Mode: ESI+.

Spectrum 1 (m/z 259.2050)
strong (>30%): 175.1481 [C13H19+ (loss of C5H8O)] 259.2053 [precursor]
medium (5-30%): 69.0704 [C5H9+] 85.0654 [C5H9O+] 119.0856 [C9H11+] 123.1169 [C9H15+] 133.1011 [C10H13+] 135.0806 [C9H11O+] 145.1011 [C11H13+] 147.1172 [C11H15+] 159.1168 [C12H15+] 161.1325 [C12H17+ (loss of C6H10O)] 171.1169 [C13H15+ (loss of C5H12O)] 185.1327 [C14H17+ (loss of C4H10O)] 189.1270 [C13H17O+ (loss of C5H10)] 194.9406 201.1639 [C15H21+ (loss of C3H6O)] 203.1427 [C14H19O+ (loss of C4H8)] 204.1555 212.9513 217.9565 241.1953 [C18H25+ (loss of H2O)]
Assignment: Ion formula C18H27O+; adduct and structure open. Confidence 1.00. Observed at 16.5 min.

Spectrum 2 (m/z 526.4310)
strong (>30%): 89.0602 133.0860 327.2007
medium (5-30%): 53.0101 97.0560 106.9716 177.1122 283.1758 [C12H27O7+] 343.1853 423.9222
weak (<5%): 116.1458
Assignment: Likely formula C27H56O8 ([M+NH4]+, ion C27H60NO8+). Class: Organooxygen compounds. Confidence 0.98. Observed at 16.5 min.
Candidates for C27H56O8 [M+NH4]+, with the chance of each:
CCCCCCCCCCCCCOCCOCCOCCOCCOCCOCCOCCO: 0.19
CCCCCCCCCCCC(C)OCCOCCOCCOCCOCCOCCOCCO (in silico): 0.10
not listed: 0.71

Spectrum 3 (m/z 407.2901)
strong (>30%): 129.0661 [C5H9N2O2+] 130.0500 [C5H8NO3+] 147.0765 [C5H11N2O3+]
medium (5-30%): 81.0705 [C6H9+] 83.0610 [C4H7N2+] 84.0450 [C4H6NO+] 95.0860 [C7H11+] 101.0713 [C4H9N2O+] 121.1014 [C9H13+] 135.1169 [C10H15+] 261.2211 [C18H29O+] 407.2905 [precursor]
weak (<5%): 67.0549 79.0548 [C6H7+] 93.0704 [C7H9+] 102.0554 [C4H8NO2+] 107.0860 [C8H11+] 145.1015 [C11H13+] 149.1326 [C11H17+] 161.1326 243.2107 [C18H27+] 390.2651
Assignment: FA 18:3 amide of glutamine, C23H38N2O4, [M+H]+ (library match). Observed at 16.6 min.

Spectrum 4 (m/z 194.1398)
strong (>30%): 153.1134 [C7H13N4+ (loss of C2H3N)] 194.1398 [precursor]
medium (5-30%): 64.0486 72.0451 96.9955 110.0716 [C5H8N3+ (loss of C4H8N2)] 111.0919 [C6H11N2+ (loss of C3H5N3)] 112.0872 [C5H10N3+ (loss of C4H6N2)] 135.0445 136.0872 [C7H10N3+ (loss of C2H6N2)] 151.0981 [C7H11N4+ (loss of C2H5N)] 153.0773 162.9893 177.1138
Assignment: Ion formula C9H16N5+; adduct and structure open. Confidence 1.00. Observed at 16.7 min.

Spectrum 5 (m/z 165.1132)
strong (>30%): 122.0716 [C6H8N3+ (loss of C2H5N)] 124.0871 [C6H10N3+ (loss of C2H3N)] 165.1135 [precursor]
medium (5-30%): 56.0502 [C3H6N+] 68.0501 [C4H6N+ (loss of C4H7N3)] 81.0453 [C4H5N2+ (loss of C4H8N2)] 83.0610 [C4H7N2+ (loss of C4H6N2)] 95.0609 [C5H7N2+ (loss of C3H6N2)] 97.0765 [C5H9N2+ (loss of C3H4N2)] 107.0607 [C6H7N2+ (loss of C2H6N2)] 109.1015 111.0921 [C6H11N2+ (loss of C2H2N2)] 113.0181 116.9721 122.0232 123.0668 [C5H7N4+ (loss of C3H6)] 123.0919 [C7H11N2+ (loss of CH2N2)] 124.0507 125.0953 137.0962 138.1028 [C7H12N3+ (loss of HCN)] 148.0868 [C8H10N3+ (loss of NH3)]
Assignment: Ion formula C8H13N4+; adduct and structure open. Confidence 1.00. Observed at 16.8 min.

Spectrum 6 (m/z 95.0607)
strong (>30%): 68.0501 [C4H6N+ (loss of HCN)] 95.0609 [precursor]
medium (5-30%): 54.0345 [C3H4N+ (loss of C2H3N)] 67.0548 78.0344 [C5H4N+ (loss of NH3)] 93.0703
weak (<5%): 53.9092 88.9889
Assignment: Ion formula C5H7N2+; adduct and structure open. Confidence 1.00. Observed at 16.9 min.

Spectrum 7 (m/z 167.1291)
strong (>30%): 109.0764 [C6H9N2+ (loss of C2H6N2)] 150.1027 [C8H12N3+ (loss of NH3)] 167.1291 [precursor]
medium (5-30%): 59.0611 [C2H7N2+] 68.0500 [C4H6N+ (loss of C4H9N3)] 82.0656 [C5H8N+ (loss of C3H7N3)] 83.0609 [C4H7N2+ (loss of C4H8N2)] 84.0561 [C3H6N3+ (loss of C5H9N)] 85.0764 [C4H9N2+ (loss of C4H6N2)] 97.0763 [C5H9N2+ (loss of C3H6N2)] 98.0716 [C4H8N3+ (loss of C4H7N)] 111.0919 [C6H11N2+ (loss of C2H4N2)] 112.0873 [C5H10N3+ (loss of C3H5N)] 122.0712 [C6H8N3+ (loss of C2H7N)] 124.0871 [C6H10N3+ (loss of C2H5N)] 125.0824 [C5H9N4+ (loss of C3H6)] 125.9642 126.0664 126.1028 [C6H12N3+ (loss of C2H3N)]
weak (<5%): 56.0501 [C3H6N+] 84.9383 149.1327
Assignment: Ion formula C8H15N4+; adduct and structure open. Confidence 0.99. Observed at 16.9 min.

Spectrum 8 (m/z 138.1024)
strong (>30%): 138.1026 [precursor]
medium (5-30%): 95.0608 [C5H7N2+ (loss of C2H5N)] 97.0766 [C5H9N2+ (loss of C2H3N)] 111.0555 121.0763 [C7H9N2+ (loss of NH3)] 128.9511
weak (<5%): 64.0515 70.0661 [C4H8N+ (loss of C3H4N2)] 83.0609 [C4H7N2+ (loss of C3H5N)] 96.0065 97.1007 98.0475 110.0717 [C5H8N3+ (loss of C2H4)] 120.0482
Assignment: Ion formula C7H12N3+; adduct and structure open. Confidence 0.98. Observed at 17.0 min.

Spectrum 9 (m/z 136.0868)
strong (>30%): 136.0870 [precursor]
medium (5-30%): 68.0500 [C4H6N+ (loss of C3H4N2)] 95.0608 [C5H7N2+ (loss of C2H3N)] 96.0687 109.0766 [C6H9N2+ (loss of HCN)]
weak (<5%): 57.0215 64.9942 77.8771 83.0606 [C4H7N2+ (loss of C3H3N)] 89.0380 115.1183 119.0607 [C7H7N2+ (loss of NH3)]
Assignment: Ion formula C7H10N3+; adduct and structure open. Confidence 1.00. Observed at 17.0 min.

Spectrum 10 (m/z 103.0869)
strong (>30%): 59.0611 [C2H7N2+ (loss of C2H4O)]
medium (5-30%): 60.0451 [C2H6NO+ (loss of C2H5N)] 61.0485 85.0766 [C4H9N2+ (loss of H2O)] 86.0605 [C4H8NO+ (loss of NH3)] 103.0869 [precursor]
weak (<5%): 50.0299 53.0154 58.0658 [C3H8N+ (loss of CH3NO)] 62.0607 70.9916 86.0969 93.9869
Assignment: Likely formula C4H10N2O ([M+H]+, ion C4H11N2O+). Confidence 0.90. Observed at 17.0 min.
Candidates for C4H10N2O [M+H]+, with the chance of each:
2,5-dimethyl-1,3,4-oxadiazolidine, CC1NNC(C)O1: 0.09
3,5-dimethyl-1,2,4-oxadiazolidine, CC1NOC(C)N1: 0.03
not listed: 0.88

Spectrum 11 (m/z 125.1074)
strong (>30%): 125.1075 [precursor]
medium (5-30%): 82.0657 [C5H8N+ (loss of C2H5N)] 83.0610 [C4H7N2+ (loss of C3H6)] 84.0644 84.0812 [C5H10N+ (loss of C2H3N)] 97.0764 [C5H9N2+ (loss of C2H4)] 108.0813 [C7H10N+ (loss of NH3)]
weak (<5%): 56.0501 [C3H6N+ (loss of C4H7N)] 84.0449 86.9489 89.9433 97.0482 110.0845
Assignment: Ion formula C7H13N2+; adduct and structure open. Confidence 0.98. Observed at 17.0 min.

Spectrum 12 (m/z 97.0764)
strong (>30%): 97.0765 [precursor]
medium (5-30%): 56.0502 [C3H6N+ (loss of C2H3N)] 70.0657 [C4H8N+ (loss of HCN)] 80.0500 [C5H6N+ (loss of NH3)]
weak (<5%): 54.0345 [C3H4N+ (loss of C2H5N)] 57.0578 68.0501 [C4H6N+ (loss of CH3N)] 69.0453 [C3H5N2+ (loss of C2H4)] 82.0530
Assignment: Ion formula C5H9N2+; adduct and structure open. Confidence 1.00. Observed at 17.1 min.

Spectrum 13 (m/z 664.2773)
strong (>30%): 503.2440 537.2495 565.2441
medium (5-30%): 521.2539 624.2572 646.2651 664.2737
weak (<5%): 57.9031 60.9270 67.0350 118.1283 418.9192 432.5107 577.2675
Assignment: No confident match or formula. Observed at 17.1 min.

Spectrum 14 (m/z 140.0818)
strong (>30%): 98.0717 [C4H8N3+ (loss of C2H2O)] 116.9723 122.0714 [C6H8N3+ (loss of H2O)] 140.0818 [precursor]
medium (5-30%): 56.0501 [C3H6N+ (loss of C3H4N2O)] 57.9354 95.0609 [C5H7N2+ (loss of CH3NO)] 98.0966 98.9617 99.0557 [C4H7N2O+ (loss of C2H3N)] 99.0921 113.0708 [C5H9N2O+ (loss of HCN)] 123.0554 [C6H7N2O+ (loss of NH3)]
weak (<5%): 55.9097 73.0908 112.9784
Assignment: Likely formula C6H9N3O ([M+H]+, ion C6H10N3O+). Confidence 0.96. Observed at 17.1 min.

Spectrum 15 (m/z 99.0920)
strong (>30%): 56.0502 [C3H6N+ (loss of C2H5N)] 57.0454 [C2H5N2+ (loss of C3H6)] 58.0294 72.0450 81.0453 82.0657 [C5H8N+ (loss of NH3)] 99.0921 [precursor]
medium (5-30%): 58.0658 [C3H8N+ (loss of C2H3N)] 71.0610 [C3H7N2+ (loss of C2H4)]
weak (<5%): 64.9815 65.9827 73.0505 88.8830
Assignment: Ion formula C5H11N2+; adduct and structure open. Confidence 0.99. Observed at 17.1 min.

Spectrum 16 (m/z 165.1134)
strong (>30%): 124.0871 [C6H10N3+ (loss of C2H3N)] 165.1134 [precursor]
medium (5-30%): 56.0501 [C3H6N+] 68.0501 [C4H6N+ (loss of C4H7N3)] 81.0452 [C4H5N2+ (loss of C4H8N2)] 83.0610 [C4H7N2+ (loss of C4H6N2)] 97.0763 [C5H9N2+ (loss of C3H4N2)] 98.0717 [C4H8N3+ (loss of C4H5N)] 107.0607 [C6H7N2+ (loss of C2H6N2)] 110.0715 [C5H8N3+ (loss of C3H5N)] 111.0794 111.0920 [C6H11N2+ (loss of C2H2N2)] 113.0179 116.9722 122.0714 [C6H8N3+ (loss of C2H5N)] 123.0667 [C5H7N4+ (loss of C3H6)] 123.0919 [C7H11N2+ (loss of CH2N2)] 124.0507 125.0948 138.1027 [C7H12N3+ (loss of HCN)] 148.0869 [C8H10N3+ (loss of NH3)]
weak (<5%): 122.0232
Assignment: Ion formula C8H13N4+; adduct and structure open. Confidence 1.00. Observed at 17.2 min.

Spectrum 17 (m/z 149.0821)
strong (>30%): 149.0823 [precursor]
medium (5-30%): 81.0452 [C4H5N2+ (loss of C3H4N2)] 108.0559 [C5H6N3+ (loss of C2H3N)] 122.0715 [C6H8N3+ (loss of HCN)] 140.0819
Assignment: Ion formula C7H9N4+; adduct and structure open. Confidence 1.00. Observed at 17.2 min.

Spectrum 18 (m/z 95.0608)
strong (>30%): 68.0501 [C4H6N+ (loss of HCN)] 95.0608 [precursor]
medium (5-30%): 54.0345 [C3H4N+ (loss of C2H3N)] 67.0549 78.0344 [C5H4N+ (loss of NH3)]
weak (<5%): 93.0704
Assignment: Ion formula C5H7N2+; adduct and structure open. Confidence 1.00. Observed at 17.3 min.

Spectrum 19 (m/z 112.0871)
strong (>30%): 112.0872 [precursor]
medium (5-30%): 70.0657 [C4H8N+ (loss of CH2N2)] 71.0609 [C3H7N2+ (loss of C2H3N)] 85.0766 [C4H9N2+ (loss of HCN)] 89.0025
weak (<5%): 54.0344 [C3H4N+ (loss of C2H6N2)] 68.0500 [C4H6N+ (loss of CH4N2)] 71.0691 79.9972 84.0566 [C3H6N3+ (loss of C2H4)] 95.0607 [C5H7N2+ (loss of NH3)] 97.0638 98.0076
Assignment: Ion formula C5H10N3+; adduct and structure open. Class: Azoles. Confidence 1.00. Observed at 17.3 min.

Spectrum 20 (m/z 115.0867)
strong (>30%): 59.0372 73.0766 [C3H9N2+ (loss of C2H2O)] 115.0870 [precursor]
medium (5-30%): 56.0502 [C3H6N+ (loss of C2H5NO)] 58.0658 [C3H8N+ (loss of C2H3NO)] 67.0297 [C3H3N2+ (loss of C2H8O)] 70.0657 [C4H8N+ (loss of CH3NO)] 72.0815 [C4H10N+ (loss of HNCO)] 74.0607 [C3H8NO+ (loss of C2H3N)] 76.9575 97.0764 [C5H9N2+ (loss of H2O)] 98.0605 [C5H8NO+ (loss of NH3)] 110.9849
Assignment: Likely formula C5H10N2O ([M+H]+, ion C5H11N2O+). Confidence 0.91. Observed at 17.3 min.

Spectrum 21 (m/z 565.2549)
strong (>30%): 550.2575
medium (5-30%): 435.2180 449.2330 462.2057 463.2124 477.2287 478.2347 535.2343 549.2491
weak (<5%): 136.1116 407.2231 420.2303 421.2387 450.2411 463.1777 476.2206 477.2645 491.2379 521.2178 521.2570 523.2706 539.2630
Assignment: Not annotated. Observed at 17.4 min.

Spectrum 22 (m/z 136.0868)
strong (>30%): 136.0870 [precursor]
medium (5-30%): 68.0501 [C4H6N+ (loss of C3H4N2)] 95.0608 [C5H7N2+ (loss of C2H3N)] 96.0687 109.0764 [C6H9N2+ (loss of HCN)]
weak (<5%): 54.0347 [C3H4N+ (loss of C4H6N2)] 59.0075 69.9986 83.0608 [C4H7N2+ (loss of C3H3N)] 94.0654 [C6H8N+ (loss of CH2N2)] 95.0733 119.0604 [C7H7N2+ (loss of NH3)] 122.9028 125.9349
Assignment: Ion formula C7H10N3+; adduct and structure open. Confidence 1.00. Observed at 17.4 min.

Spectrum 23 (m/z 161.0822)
strong (>30%): 120.0558 [C6H6N3+ (loss of C2H3N)] 134.0715 [C7H8N3+ (loss of HCN)] 161.0822 [precursor]
medium (5-30%): 93.0452 [C5H5N2+ (loss of C3H4N2)] 121.0637 [C6H7N3+•] 138.0661
weak (<5%): 57.0580 69.0453 [C3H5N2+ (loss of C5H4N2)] 79.0295 [C4H3N2+ (loss of C4H6N2)] 83.0610 [C4H7N2+ (loss of C4H2N2)] 107.0605 [C6H7N2+ (loss of C2H2N2)] 119.0855 119.9572 122.9836 130.0649 130.9667 139.9876 143.0808 144.0558 [C8H6N3+ (loss of NH3)]
Assignment: Ion formula C8H9N4+; adduct and structure open. Confidence 1.00. Observed at 17.4 min.

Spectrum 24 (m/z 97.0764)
strong (>30%): 97.0764 [precursor]
medium (5-30%): 56.0501 [C3H6N+ (loss of C2H3N)] 70.0657 [C4H8N+ (loss of HCN)] 80.0500 [C5H6N+ (loss of NH3)]
weak (<5%): 52.0646 54.0346 [C3H4N+ (loss of C2H5N)] 57.0579 68.0501 [C4H6N+ (loss of CH3N)] 69.0452 82.0531
Assignment: Ion formula C5H9N2+; adduct and structure open. Confidence 1.00. Observed at 17.4 min.

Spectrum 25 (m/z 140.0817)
strong (>30%): 98.0717 [C4H8N3+ (loss of C2H2O)] 116.9721 122.0714 [C6H8N3+ (loss of H2O)] 140.0818 [precursor]
medium (5-30%): 56.0500 [C3H6N+ (loss of C3H4N2O)] 57.9355 82.0654 [C5H8N+ (loss of CH2N2O)] 95.0608 [C5H7N2+ (loss of CH3NO)] 97.0764 [C5H9N2+ (loss of HNCO)] 98.0968 98.9617 99.0557 [C4H7N2O+ (loss of C2H3N)] 99.0921 123.0556 [C6H7N2O+ (loss of NH3)] 123.0916
weak (<5%): 57.0454 [C2H5N2+ (loss of C4H5NO)] 58.0658 59.0611 [C2H7N2+ (loss of C4H3NO)] 68.0500 71.0609 100.0636 112.0869
Assignment: Likely formula C6H9N3O ([M+H]+, ion C6H10N3O+). Class: Organonitrogen compounds. Confidence 0.98. Observed at 17.5 min.

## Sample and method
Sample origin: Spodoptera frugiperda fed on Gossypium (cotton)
Instrument: Q Exactive
Preparation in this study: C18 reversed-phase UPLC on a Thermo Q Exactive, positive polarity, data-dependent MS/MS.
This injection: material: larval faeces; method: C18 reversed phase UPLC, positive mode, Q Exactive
Dataset: Massive Cotton pos gutcontent faeces
